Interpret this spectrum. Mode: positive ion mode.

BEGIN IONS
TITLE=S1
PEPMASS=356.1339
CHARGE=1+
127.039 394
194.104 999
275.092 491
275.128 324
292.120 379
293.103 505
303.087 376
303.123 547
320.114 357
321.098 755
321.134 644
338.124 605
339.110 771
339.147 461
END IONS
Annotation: Ion formula C16H22NO8+; adduct and structure open. Observed at 3.1 min.
Annotated peaks: 338.124 = C16H20NO7+ loss of H2O | 321.098 = C16H17O7+ loss of H2O + NH3 | 320.114 = C16H18NO6+ loss of 2 H2O | 303.087 = C16H15O6+ loss of 2 H2O + NH3 | 293.103 = C15H17O6+ loss of CH5NO2 | 292.120 = C15H18NO5+ loss of CH2O2 + H2O | 275.092 = C15H15O5+ loss of CH7NO3 | 194.104 = C7H16NO5+ | 127.039 = C6H7O3+

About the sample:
Source given for the study: environmental samples
MS platform: Q Exactive
Preparation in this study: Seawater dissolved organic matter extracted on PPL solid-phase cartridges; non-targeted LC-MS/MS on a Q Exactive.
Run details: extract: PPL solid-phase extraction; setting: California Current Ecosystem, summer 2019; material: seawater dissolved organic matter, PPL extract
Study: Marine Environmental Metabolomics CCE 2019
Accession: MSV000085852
